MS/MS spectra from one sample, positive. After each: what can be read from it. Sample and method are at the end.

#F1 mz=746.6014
84.0799  11 "C5H10N+"
105.0687  12 "C8H9+"
111.1153  11
157.0992  11
169.1982  12
183.0803  12 "C13H11O+"
184.0735  100
185.0752  12
217.0744  11
240.1004  11
258.1475  21
283.1382  12
313.2779  12 "C22H35N+•"
337.2651  13
339.3015  11
344.2036  11
411.2192  20
465.1542  12
484.9135  11
503.1603  11
537.1162  12
576.9647  11
591.8564  12
603.5272  22
605.5607  16 "C36H78O4P+"
606.5341  15
634.6519  11
744.5396  12
What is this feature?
ether phosphatidylcholine; PC O-34:1; C42H84NO7P; [M+H]+. Only the total of carbons and double bonds is known. Elutes at 392 s.

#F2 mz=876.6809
84.9094  5
119.0121  5
152.0159  4
178.1461  4
184.0746  100
185.0760  13
229.0586  4
286.0085  4
330.1875  5
392.1776  6
494.5823  7
495.3518  4
522.5983  5 "C36H76N+"
599.4995  4 "C39H67O4+"
688.6191  5
873.9345  4
876.6873  8 "C52H95NO7P+ (precursor)"
Annotation?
Level 3: PC O-44:6 | C52H94NO7P | [M+H]+. Elutes at 532 s.

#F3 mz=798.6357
86.0950  4
184.0735  100
185.0755  13
366.1423  10
613.5483  4
661.6087  6 "C43H81O4+"
798.6390  5 "C46H89NO7P+ (precursor)"
What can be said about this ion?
Lipid: PC O-38:3 (C46H88NO7P, [M+H]+). Elutes at 502 s.

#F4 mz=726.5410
81.0759  6
85.0689  11
98.9894  6
109.1051  6
120.9647  8
121.0999  9
145.9985  7
153.1282  8 "C10H17O+"
184.0748  26
292.2955  7
305.2903  6
307.2970  11
308.2353  6
337.2730  35 "C21H37O3+"
339.2899  100 "C21H39O3+"
339.3376  13
340.2945  22
341.2927  6
361.2814  7
363.2862  16
364.2596  7 "C18H39NO4P+"
390.2788  19
392.2911  14 "C20H43NO4P+"
464.3159  8 "C23H47NO6P+"
585.5240  6 "C39H69O3+"
587.5332  13
588.5417  7
589.5507  9
What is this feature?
Ion formula C41H77NO7P+; adduct and structure open. Class: Glycerophospholipids. Elutes at 503 s.

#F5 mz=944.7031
138.0584  12
211.2044  10 "C14H27O+"
236.2370  16 "C16H30N+"
237.2352  12
264.2699  24 "C18H34N+"
292.1019  13 "C11H18NO8+"
306.0093  9 "C9H8NO11+"
339.3527  13
368.1613  12 "C22H24O5+•"
390.1520  9
398.2624  9
443.2241  10
454.4851  10
493.3940  9
538.1854  11
584.5679  36
585.5841  13
587.6131  10 "C41H79O+"
602.5842  100 "C40H76NO2+"
602.7139  11
603.5931  45
603.7050  9
604.3450  11 "C30H52O12+•"
604.6003  19 "C40H78NO2+"
605.6098  9
611.2205  12
615.3605  10 "C31H53NO11+•"
926.6960  30 "C52H96NO12+"
What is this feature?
C52H98NO13+; most likely C52H97NO13 as [M+H]+. No structure assigned. Class: Sphingolipids. Elutes at 579 s.

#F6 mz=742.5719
95.0869  7
103.1217  5
155.0083  5
173.1564  6
175.1738  5
184.0743  100
185.0738  12
186.0833  7
262.1100  9
265.1568  6
323.2888  5
337.2357  5 "C20H33O4+"
337.2649  6
379.2743  5
419.2513  5
431.1419  5
463.2225  5
480.3368  5
481.3568  5
603.1971  5
603.5306  7 "C39H71O4+"
605.5517  7 "C39H73O4+"
651.6094  5
684.5253  6
739.2927  6
740.4931  6
740.6554  5
742.5729  10 "C42H81NO7P+ (precursor)"
What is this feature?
Level 3: PC O-34:3 | C42H80NO7P | [M+H]+. Elutes at 751 s.

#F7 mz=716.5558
97.0666  14
118.0858  15 "C5H12NO2+"
184.0731  100
185.0733  14
186.2379  12
211.1293  12
225.1136  14
234.1408  15
234.1682  14 "C11H24NO4+"
255.1032  12
255.2683  11 "C17H35O+"
265.1051  12
312.3040  10
325.2647  13
339.2911  27
341.2926  14
378.2818  12
429.2867  12
476.3068  14
486.3810  11
502.7500  17
562.2531  10
576.4908  11
576.5510  12 "C34H75NO3P+"
577.5269  24
578.3643  11
621.6091  12
713.6729  10
Which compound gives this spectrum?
[M+H]+ of PC O-32:2, C40H78NO7P (rule-based lipid annotation). Elutes at 714 s.

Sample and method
Acquired on: maXis
Sample: run type: blank
Dataset: WinCF pH Experiments
